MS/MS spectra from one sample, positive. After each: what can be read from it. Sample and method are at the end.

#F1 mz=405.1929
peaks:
  231.102: 0.117
  199.075: 0.116
  191.071: 0.116  # C11H11O3+
  188.083: 0.142  # C12H12O2+•
  171.081: 0.177  # C12H11O+
  167.070: 0.147  # C9H11O3+
  165.055: 0.134  # C9H9O3+
  153.070: 0.123  # C12H9+
  143.085: 0.178  # C11H11+
  139.038: 0.746  # C7H7O3+
  137.059: 0.144
  131.085: 0.144  # C10H11+
  129.070: 0.153  # C10H9+
  128.062: 0.213  # C10H8+•
  125.059: 0.173  # C7H9O2+
  125.023: 0.292
  121.064: 0.141  # C8H9O+
  119.049: 0.198  # C8H7O+
  117.070: 0.165  # C9H9+
  111.080: 0.363  # C7H11O+
  105.033: 0.131  # C7H5O+
  95.049: 0.118  # C6H7O+
  91.054: 0.222  # C7H7+
  85.028: 0.176  # C4H5O2+
  83.049: 1.000  # C5H7O+
  81.033: 0.185  # C5H5O+
  77.038: 0.119
  43.017: 0.370  # C2H3O+
Result: C22H28O7, [M+H]+: Asteltoxin C or an isomer (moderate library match). COc1cc(=O)oc(C=CC=CC=CC2OC3OC(C)C(C)(O)C3(C)C2O)c1C. Elutes at 307 s.

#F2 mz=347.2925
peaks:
  347.291: 0.331  # C18H39N2O4+ precursor
  330.259: 0.045
  329.237: 0.043
  311.271: 0.095  # C18H35N2O2+ (loss of 2 H2O)
  311.092: 0.045
  294.242: 0.308  # C18H32NO2+ (loss of 2 H2O + NH3)
  288.255: 0.044
  276.232: 0.042  # C18H30NO+ (loss of H9NO3)
  270.244: 0.087
  252.232: 0.116  # C16H30NO+ (loss of C2H9NO3)
  248.235: 0.058  # C17H30N+ (loss of CH9NO4)
  242.244: 0.103
  187.147: 0.048  # C14H19+ (loss of C4H20N2O4)
  183.116: 0.039
  137.132: 0.050  # C10H17+
  136.038: 0.075
  123.117: 0.048  # C9H15+
  123.042: 0.128
  119.083: 0.078
  118.048: 0.075
  101.070: 0.046  # C4H9N2O+
  100.039: 0.041  # C4H6NO2+
  88.039: 1.000  # C3H6NO2+
  87.055: 0.488  # C3H7N2O+
  81.070: 0.073  # C6H9+
  70.029: 0.266  # C3H4NO+
  60.044: 0.821  # C2H6NO+
  56.050: 0.050  # C3H6N+
Result: C18H39N2O4+; most likely C18H38N2O4 as [M+H]+. No structure assigned. (p = 0.90). Elutes at 255 s.

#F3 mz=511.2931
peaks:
  219.149: 0.293  # C13H19N2O+
  199.143: 0.039
  166.085: 0.052  # C9H12NO2+
  149.058: 0.025
  120.080: 1.000  # C8H10N+
  86.096: 0.021
  72.080: 0.655  # C4H10N+
  55.054: 0.027
Result: The ion is C28H39N4O5+. (p = 0.96). Elutes at 299 s.

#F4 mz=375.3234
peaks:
  375.322: 0.332  # C20H43N2O4+ precursor
  358.291: 0.067
  357.315: 0.042
  357.118: 0.025
  340.283: 0.038
  339.301: 0.052  # C20H39N2O2+ (loss of 2 H2O)
  322.274: 0.126  # C20H36NO2+ (loss of 2 H2O + NH3)
  321.288: 0.022
  304.262: 0.065  # C20H34NO+ (loss of H9NO3)
  298.275: 0.036
  281.131: 0.023
  280.264: 0.087  # C18H34NO+ (loss of C2H9NO3)
  270.130: 0.039
  196.969: 0.035
  186.088: 0.037
  140.070: 0.025
  133.103: 0.053
  121.101: 0.054  # C9H13+
  115.038: 0.059  # C5H7O3+
  109.065: 0.039
  102.054: 0.028
  97.100: 0.040
  88.039: 1.000  # C3H6NO2+
  87.055: 0.413  # C3H7N2O+
  84.044: 0.041  # C4H6NO+
  70.029: 0.106  # C3H4NO+
  60.044: 0.197  # C2H6NO+
  55.053: 0.042  # C4H7+
Result: C20H43N2O4+; most likely C20H42N2O4 as [M+H]+. No structure assigned. (p = 0.92). Elutes at 295 s.

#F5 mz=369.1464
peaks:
  323.137: 0.033
  281.089: 0.046  # C16H13N2O3+ (loss of C4H8O2)
  240.103: 0.054
  236.108: 0.081
  223.074: 0.030
  222.091: 0.044  # C15H12NO+ (loss of C5H9NO4)
  212.106: 0.032
  202.122: 0.080  # C13H16NO+ (loss of C7H5NO4)
  201.115: 0.119  # C13H15NO+•
  197.082: 0.030
  194.096: 0.038
  188.069: 0.036
  186.092: 0.045  # C12H12NO+ (loss of C8H9NO4)
  185.082: 0.034
  184.072: 0.030
  182.081: 0.071  # C9H12NO3+ (loss of C11H9NO2)
  170.097: 0.128  # C12H12N+ (loss of C8H9NO5)
  170.060: 1.000  # C11H8NO+ (loss of C9H13NO4)
  160.076: 0.223  # C10H10NO+
  144.081: 0.140  # C10H10N+
  142.065: 0.175  # C10H8N+
  134.058: 0.054
  125.023: 0.034
  115.054: 0.060  # C9H7+
  106.064: 0.058  # C7H8N+
  96.080: 0.033
  96.043: 0.033
  70.066: 0.062  # C4H8N+
Result: C20H21N2O5+; most likely C20H20N2O5 as [M+H]+. No structure assigned. (p = 0.94). Elutes at 292 s.

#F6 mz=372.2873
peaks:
  372.286: 0.157  # C19H38N3O4+ precursor
  312.227: 0.030
  273.217: 0.117  # C14H29N2O3+ (loss of C5H9NO)
  213.159: 0.097  # C11H21N2O2+ (loss of C8H17NO2)
  199.144: 0.590  # C10H19N2O2+ (loss of C9H19NO2)
  185.166: 0.072
  174.149: 1.000  # C9H20NO2+ (loss of C10H18N2O2)
  171.149: 0.397  # C9H19N2O+
  160.133: 0.075  # C8H18NO2+
  132.102: 0.101  # C6H14NO2+
  86.096: 0.041  # C5H12N+
  72.080: 0.094  # C4H10N+
Result: C19H38N3O4+; most likely C19H37N3O4 as [M+H]+. No structure assigned. (p = 0.98). Elutes at 261 s.

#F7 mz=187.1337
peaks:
  151.110: 0.046  # C10H15O+ (loss of 2 H2O)
  131.163: 0.050
  130.158: 0.022
  127.111: 0.038
  123.117: 0.104  # C9H15+ (loss of CH2O2 + H2O)
  113.059: 0.051  # C6H9O2+ (loss of C4H10O)
  109.101: 1.000  # C8H13+ (loss of C2H6O3)
  107.085: 0.074  # C8H11+ (loss of C2H8O3)
  81.069: 0.100  # C6H9+ (loss of C4H10O3)
  75.100: 0.021
  74.097: 0.038
  71.048: 0.211  # C4H7O+ (loss of C6H12O2)
  69.069: 0.924  # C5H9+ (loss of C5H10O3)
  67.053: 0.140  # C5H7+ (loss of C5H12O3)
  43.053: 0.042  # C3H7+ (loss of C7H12O3)
  41.038: 0.196  # C3H5+ (loss of C7H14O3)
Result: The ion is C10H19O3+. (p = 1.00). Elutes at 275 s.

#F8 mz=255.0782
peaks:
  237.067: 0.274  # C14H9N2O2+ (loss of H2O)
  210.052: 0.037
  209.072: 0.235  # C13H9N2O+ (loss of CH2O2)
  194.078: 0.048
  193.076: 0.151  # C13H9N2+ (loss of CH2O3)
  192.068: 0.239  # C13H8N2+•
  181.837: 0.039
  181.076: 0.538  # C12H9N2+ (loss of C2H2O3)
  181.045: 0.048
  179.061: 0.028
  167.060: 0.034
  166.065: 0.346  # C12H8N+ (loss of C2H3NO3)
  154.065: 1.000  # C11H8N+ (loss of C3H3NO3)
  148.063: 0.034
  146.025: 0.061
  142.029: 0.048
  140.049: 0.059  # C10H6N+ (loss of C4H5NO3)
  139.053: 0.044  # C11H7+ (loss of C3H4N2O3)
  127.054: 0.254  # C10H7+ (loss of C4H4N2O3)
  118.074: 0.038
  95.049: 0.057  # C6H7O+ (loss of C8H4N2O2)
  92.056: 0.042
  89.038: 0.048  # C7H5+ (loss of C7H6N2O3)
  81.057: 0.052
  79.054: 0.061  # C6H7+ (loss of C8H4N2O3)
  77.038: 0.041  # C6H5+ (loss of C8H6N2O3)
  69.069: 0.062
  51.023: 0.057  # C4H3+
Result: C14H11N2O3+; most likely C14H10N2O3 as [M+H]+. No structure assigned. (p = 0.94). Elutes at 271 s.
Structure candidates for C14H10N2O3 [M+H]+, most likely first: 4-oxo-7-pyrrol-1-yl-1H-quinoline-3-carboxylic acid, O=C(O)c1c[nH]c2cc(-n3cccc3)ccc2c1=O 0.15; 4-oxo-2-(1H-pyrrol-2-yl)-3H-quinoline-3-carboxylic acid, O=C(O)C1C(=O)c2ccccc2N=C1c1ccc[nH]1 0.13; 1-oxo-4-(1H-pyrrol-2-yl)-2H-isoquinoline-3-carboxylic acid, O=C(O)c1[nH]c(=O)c2ccccc2c1-c1ccc[nH]1 0.05; 2-oxo-7-pyrrol-1-yl-1H-quinoline-3-carboxylic acid, O=C(O)c1cc2ccc(-n3cccc3)cc2[nH]c1=O 0.04; O=C1Nc2ccccc2C1=Cc1cc(C(=O)O)c[nH]1 0.03; something else 0.60

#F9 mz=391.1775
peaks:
  391.176: 1.000  # C21H27O7+ precursor
  303.124: 0.192
  285.113: 0.086  # C17H17O4+ (loss of C4H10O3)
  263.091: 0.150  # C14H15O5+ (loss of C7H12O2)
  245.081: 0.536  # C14H13O4+ (loss of C7H14O3)
  227.071: 0.060  # C14H11O3+ (loss of C7H16O4)
  217.087: 0.420  # C13H13O3+ (loss of C8H14O4)
  215.071: 0.043
  207.066: 0.065
  205.087: 0.116
  203.070: 0.152  # C12H11O3+ (loss of C9H16O4)
  199.075: 0.048  # C13H11O2+ (loss of C8H16O5)
  191.070: 0.118  # C11H11O3+
  189.090: 0.088  # C12H13O2+
  179.070: 0.079  # C10H11O3+
  177.055: 0.106  # C10H9O3+
  165.054: 0.047  # C9H9O3+
  163.038: 0.049
  153.054: 0.100  # C8H9O3+
  127.038: 0.048
  125.023: 0.896  # C6H5O3+
  123.080: 0.083  # C8H11O+
  111.080: 0.359  # C7H11O+
  107.048: 0.055
  95.049: 0.104  # C6H7O+
  89.059: 0.046  # C4H9O2+
  69.069: 0.047
  43.017: 0.097
Result: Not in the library, but it fragments like Asteltoxin C (COc1cc(=O)oc(C=CC=CC=CC2OC3OC(C)C(C)(O)C3(C)C2O)c1C) offset by -14.0157 = -CH2. Ion C21H27O7+, neutral C21H26O7. Reads as one CH2 fewer (demethylated form or lower homolog). The formula is firmer than the structure. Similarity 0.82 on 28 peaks. Elutes at 278 s.

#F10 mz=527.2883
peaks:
  283.144: 0.068  # C17H19N2O2+
  235.144: 0.062  # C13H19N2O2+
  219.149: 0.053  # C13H19N2O+
  182.080: 0.020
  136.075: 0.866  # C8H10NO+
  120.080: 1.000  # C8H10N+
  118.085: 0.022
  84.044: 0.021
  72.080: 0.548  # C4H10N+
Result: The ion is C28H39N4O6+. (p = 1.00). Elutes at 255 s.

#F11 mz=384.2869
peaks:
  384.284: 0.048  # C20H38N3O4+ precursor
  272.205: 0.038
  271.201: 1.000  # C14H27N2O3+ (loss of C6H11NO)
  229.154: 0.054  # C11H21N2O3+ (loss of C9H17NO)
  211.144: 0.107  # C11H19N2O2+ (loss of C9H19NO2)
  183.149: 0.251  # C10H19N2O+
  174.148: 0.112  # C9H20NO2+
  132.104: 0.020
  98.059: 0.031  # C5H8NO+
  86.096: 0.209  # C5H12N+
  70.064: 0.601  # C4H8N+
Result: Level 3: related to the [M+H]+ ion of diprotin A, CCC(C)C(N)C(=O)N1CCCC1C(=O)NC(C(=O)O)C(C)CC, with +C3H6 (+42.0470 Da). Formula C20H37N3O4, [M+H]+. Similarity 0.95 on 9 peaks. Elutes at 265 s.

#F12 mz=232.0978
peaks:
  232.096: 0.033  # C13H14NO3+ precursor
  190.086: 0.060  # C11H12NO2+ (loss of C2H2O)
  187.075: 0.056  # C12H11O2+ (loss of CH3NO)
  186.111: 0.027
  186.091: 0.058  # C12H12NO+ (loss of CH2O2)
  173.060: 0.084  # C11H9O2+ (loss of C2H5NO)
  172.077: 0.048
  164.106: 0.025
  162.090: 0.053  # C10H12NO+ (loss of C3H2O2)
  155.047: 0.032
  154.047: 0.024
  148.075: 0.025
  145.065: 0.295  # C10H9O+ (loss of C3H5NO2)
  144.082: 0.088
  141.042: 0.184  # C6H7NO3+•
  140.033: 0.054  # C6H6NO3+ (loss of C7H8)
  131.049: 0.025
  129.070: 0.029
  123.030: 0.046
  120.081: 0.095  # C8H10N+ (loss of C5H4O3)
  117.069: 0.086  # C9H9+ (loss of C4H5NO3)
  112.039: 0.024
  106.064: 0.028
  105.033: 0.060  # C7H5O+ (loss of C6H9NO2)
  91.054: 1.000  # C7H7+ (loss of C6H7NO3)
  79.017: 0.027
  69.032: 0.027
  43.017: 0.213  # C2H3O+ (loss of C11H11NO2)
Result: C13H14NO3+; most likely C13H13NO3 as [M+H]+. No structure assigned. (p = 0.95). Elutes at 293 s.
Structure candidates for C13H13NO3 [M+H]+, most likely first: 3-acetyl-3-benzylpyrrolidine-2,5-dione, CC(=O)C1(Cc2ccccc2)CC(=O)NC1=O 0.23; 3-acetyl-5-benzyl-5-hydroxy-1H-pyrrol-2-one, CC(=O)C1=CC(O)(Cc2ccccc2)NC1=O 0.06; CC(=O)C1=C(O)C(=O)NC1Cc1ccccc1 (in silico) 0.03; something else 0.68

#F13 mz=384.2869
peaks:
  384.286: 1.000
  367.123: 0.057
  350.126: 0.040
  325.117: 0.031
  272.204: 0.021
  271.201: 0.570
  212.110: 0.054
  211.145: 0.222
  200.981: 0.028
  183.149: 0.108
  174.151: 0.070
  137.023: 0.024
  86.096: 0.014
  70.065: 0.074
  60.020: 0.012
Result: No annotation. Elutes at 268 s.

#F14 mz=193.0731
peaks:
  193.072: 1.000  # C8H9N4O2+ precursor
  175.037: 0.005
  165.077: 0.151  # C7H9N4O+ (loss of CO)
  149.083: 0.014  # C7H9N4+ (loss of CO2)
  149.039: 0.032
  148.050: 0.016  # C7H6N3O+ (loss of CH3NO)
  139.048: 0.017
  137.081: 0.006
  136.049: 0.011  # C6H6N3O+ (loss of C2H3NO)
  125.034: 0.029  # C5H5N2O2+ (loss of C3H4N2)
  122.071: 0.024  # C6H8N3+ (loss of C2HNO2)
  120.056: 0.032  # C6H6N3+ (loss of C2H3NO2)
  108.055: 0.048  # C5H6N3+ (loss of C3H3NO2)
  85.038: 0.040  # C3H5N2O+ (loss of C5H4N2O)
  82.047: 0.010
  81.044: 0.057  # C4H5N2+ (loss of C4H4N2O2)
  69.044: 0.068  # C3H5N2+ (loss of C5H4N2O2)
Result: The ion is C8H9N4O2+. Possibly formed in the source. (p = 1.00). Elutes at 286 s.

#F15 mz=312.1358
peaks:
  312.135: 0.307  # C17H18N3O3+ precursor
  295.108: 1.000  # C17H15N2O3+ (loss of NH3)
  269.129: 0.024
  267.113: 0.021
  266.129: 0.031
  251.118: 0.046  # C16H15N2O+ (loss of CH3NO2)
  241.097: 0.021
  223.086: 0.029
  215.081: 0.029
  214.087: 0.038
  194.096: 0.027
  188.071: 0.189  # C11H10NO2+ (loss of C6H8N2O)
  170.097: 0.033
  168.081: 0.036
  157.060: 0.034
  156.081: 0.282  # C11H10N+ (loss of C6H8N2O3)
  146.060: 0.032
  82.065: 0.021
Result: C17H18N3O3+; most likely C17H17N3O3 as [M+H]+. No structure assigned. (p = 0.82). Elutes at 263 s.

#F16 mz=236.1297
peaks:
  120.080: 1.000  # C8H10N+ (loss of C5H8O3)
  118.063: 0.028
  107.048: 0.119  # C7H7O+ (loss of C6H11NO2)
  103.053: 0.407  # C8H7+ (loss of C5H11NO3)
  93.070: 0.123  # C7H9+ (loss of C6H9NO3)
  91.053: 0.051  # C7H7+ (loss of C6H11NO3)
  79.054: 0.054  # C6H7+ (loss of C7H11NO3)
  77.038: 0.053  # C6H5+ (loss of C7H13NO3)
  68.997: 0.021
  51.022: 0.041  # C4H3+ (loss of C9H15NO3)
  43.053: 0.424  # C3H7+ (loss of C10H11NO3)
  42.034: 0.047  # C2H4N+ (loss of C11H14O3)
  41.038: 0.087  # C3H5+ (loss of C10H13NO3)
Result: C13H18NO3+; most likely C13H17NO3 as [M+H]+. No structure assigned. (p = 0.98). Elutes at 261 s.
Structure candidates for C13H17NO3 [M+H]+, most likely first: 2-(2-methylpropanoylamino)-3-phenylpropanoic acid, CC(C)C(=O)NC(Cc1ccccc1)C(=O)O 0.47; Phe-C4:0, CCCC(=O)NC(Cc1ccccc1)C(=O)O 0.03; something else 0.50

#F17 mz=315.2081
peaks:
  315.207: 1.000  # C19H27N2O2+ precursor
  300.183: 0.200  # C18H24N2O2+•
  298.986: 0.005
  285.160: 0.007
  271.147: 0.010
  259.145: 0.204  # C15H19N2O2+ (loss of C4H8)
  257.129: 0.005
  256.190: 0.013
  245.128: 0.006
  244.120: 0.028  # C14H16N2O2+•
  242.178: 0.185  # C16H22N2+•
  241.170: 0.054  # C16H21N2+ (loss of C3H6O2)
  241.135: 0.006
  227.154: 0.053  # C15H19N2+ (loss of C4H8O2)
  226.113: 0.015
  215.152: 0.008
  214.144: 0.011
  213.140: 0.013
  208.043: 0.005
  200.130: 0.029  # C13H16N2+•
  199.127: 0.009
  187.122: 0.009  # C12H15N2+ (loss of C7H12O2)
  185.106: 0.005
  173.109: 0.007
  172.100: 0.005
Result: The ion is C19H27N2O2+. (p = 0.99). Elutes at 309 s.

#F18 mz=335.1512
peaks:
  165.069: 0.086  # C13H9+ (loss of C5H14O6)
  161.096: 0.104  # C11H13O+ (loss of C7H10O5)
  154.076: 0.106  # C12H10+•
  153.069: 0.120  # C12H9+ (loss of C6H14O6)
  151.074: 0.112  # C9H11O2+ (loss of C9H12O4)
  146.071: 0.093
  139.038: 0.118  # C7H7O3+ (loss of C11H16O3)
  129.069: 0.083  # C10H9+
  128.063: 0.089
  125.058: 0.142
  123.079: 0.105  # C8H11O+
  119.048: 0.186  # C8H7O+
  117.069: 0.083  # C9H9+
  115.054: 0.176  # C9H7+
  107.047: 0.115
  105.069: 0.257  # C8H9+
  105.033: 0.103  # C7H5O+
  93.069: 0.195  # C7H9+
  91.054: 0.193  # C7H7+
  83.048: 0.704  # C5H7O+
  81.032: 0.087  # C5H5O+
  79.054: 0.353  # C6H7+
  77.038: 0.284  # C6H5+
  75.043: 0.378  # C3H7O2+
  67.054: 0.152  # C5H7+
  59.012: 0.086  # C2H3O2+
  57.033: 1.000  # C3H5O+
  43.017: 0.103  # C2H3O+
Result: C18H23O6+; most likely C18H22O6 as [M+H]+. No structure assigned. (p = 0.95). Elutes at 260 s.
Structure candidates for C18H22O6 [M+H]+, most likely first: Asteltoxin G, COc1cc(=O)oc(C=CC=CC=CC2OCC(C)(O)C2O)c1C 0.28; COc1cc(C=CC=CC=CC2OCC(C)(O)C2O)oc(=O)c1C (in silico) 0.05; something else 0.67

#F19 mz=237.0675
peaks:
  237.066: 1.000  # C14H9N2O2+ precursor
  209.872: 0.008
  209.071: 0.113  # C13H9N2O+ (loss of CO)
  208.064: 0.008
  195.054: 0.022  # C12H7N2O+ (loss of C2H2O)
  193.077: 0.124  # C13H9N2+ (loss of CO2)
  192.068: 0.006
  191.062: 0.008
  182.060: 0.009
  181.227: 0.007
  181.076: 0.302  # C12H9N2+ (loss of C2O2)
  170.025: 0.040
  169.076: 0.024
  167.060: 0.009
  166.064: 0.029  # C12H8N+ (loss of C2HNO2)
  164.049: 0.017
  154.065: 0.121  # C11H8N+ (loss of C3HNO2)
  151.923: 0.011
  146.022: 0.023
  137.095: 0.008
  132.903: 0.009
  121.082: 0.017
  114.034: 0.009
  91.055: 0.010
  55.053: 0.008
Result: The ion is C14H9N2O2+. (p = 1.00). Elutes at 266 s.

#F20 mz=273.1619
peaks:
  196.112: 0.128  # C14H14N+ (loss of C2H7NO2)
  182.097: 0.026
  181.088: 0.145  # C13H11N+•
  180.081: 0.043  # C13H10N+ (loss of C3H11NO2)
  179.085: 0.023
  170.060: 0.031
  169.088: 0.027
  168.081: 0.060  # C12H10N+ (loss of C4H11NO2)
  167.074: 0.032
  158.059: 0.040
  156.080: 0.058  # C11H10N+ (loss of C5H11NO2)
  154.065: 0.061  # C11H8N+ (loss of C5H13NO2)
  146.060: 0.211  # C9H8NO+ (loss of C7H13NO)
  144.081: 0.078  # C10H10N+ (loss of C6H11NO2)
  143.072: 0.208  # C10H9N+•
  142.065: 0.078  # C10H8N+ (loss of C6H13NO2)
  132.080: 0.053  # C9H10N+ (loss of C7H11NO2)
  130.065: 0.160  # C9H8N+ (loss of C7H13NO2)
  129.070: 0.020
  127.053: 0.034
  118.065: 0.464  # C8H8N+ (loss of C8H13NO2)
  117.069: 0.045  # C9H9+ (loss of C7H12N2O2)
  117.057: 0.028
  115.053: 0.072  # C9H7+ (loss of C7H14N2O2)
  91.053: 0.109  # C7H7+ (loss of C9H14N2O2)
  69.069: 0.857  # C5H9+
  67.053: 0.025
  41.038: 1.000  # C3H5+
Result: The ion is C16H21N2O2+. (p = 0.91). Elutes at 254 s.
Structure candidates for C16H20N2O2 [M+H]+, most likely first: 2-amino-3-[1-(3-methylbut-2-enyl)indol-3-yl]propanoic acid, CC(C)=CCn1cc(CC(N)C(=O)O)c2ccccc21 0.04; R-n-dmat, C=CC(C)(C)n1cc(CC(N)C(=O)O)c2ccccc21 0.04; CC(C)=CCc1cccc2[nH]cc(CC(N)C(=O)O)c12 0.04; something else 0.88

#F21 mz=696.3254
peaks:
  696.323: 1.000  # C38H45F3N3O6+ precursor
  678.315: 0.153  # C38H43F3N3O5+ (loss of H2O)
  668.329: 0.013
  624.301: 0.028
  597.257: 0.011
  550.262: 0.013
  541.281: 0.018
  540.281: 0.454
  522.273: 0.014
  469.209: 0.017
  441.208: 0.034
  423.201: 0.022  # C26H26F3N2+
  405.140: 0.016
  385.177: 0.017
  346.211: 0.096
  333.109: 0.018
  302.138: 0.012
  296.160: 0.020
  294.147: 0.074
  277.117: 0.023
  263.078: 0.031  # C14H10F3N2+
  249.123: 0.013
  247.145: 0.089  # C11H20FN2O3+
  219.150: 0.068
  212.104: 0.016
  199.143: 0.027  # C10H19N2O2+
  195.076: 0.046
  139.040: 0.024  # C4H8FO4+
Result: Formula only (level 4): C38H44F3N3O6, [M+H]+. Elutes at 295 s.

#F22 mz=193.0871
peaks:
  160.051: 0.022
  147.080: 0.041  # C10H11O+ (loss of CH2O2)
  132.056: 0.300  # C9H8O+•
  131.049: 0.618  # C9H7O+ (loss of C2H6O2)
  128.062: 0.062
  127.052: 0.047
  117.070: 0.044  # C9H9+ (loss of C2H4O3)
  116.062: 0.098
  115.054: 0.586  # C9H7+ (loss of C2H6O3)
  107.051: 0.023
  104.061: 0.171  # C8H8+•
  103.054: 0.244  # C8H7+ (loss of C3H6O3)
  91.054: 1.000  # C7H7+ (loss of C4H6O3)
  90.043: 0.027
  89.039: 0.028
  79.054: 0.044  # C6H7+ (loss of C5H6O3)
  78.046: 0.291  # C6H6+•
  77.038: 0.224  # C6H5+ (loss of C5H8O3)
  66.932: 0.033
  65.039: 0.077  # C5H5+ (loss of C6H8O3)
Result: The ion is C11H13O3+. (p = 1.00). Elutes at 258 s.

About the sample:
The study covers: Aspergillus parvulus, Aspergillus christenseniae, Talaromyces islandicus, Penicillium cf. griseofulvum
Mass spectrometer: 6545 Q-TOF LC/MS
Title: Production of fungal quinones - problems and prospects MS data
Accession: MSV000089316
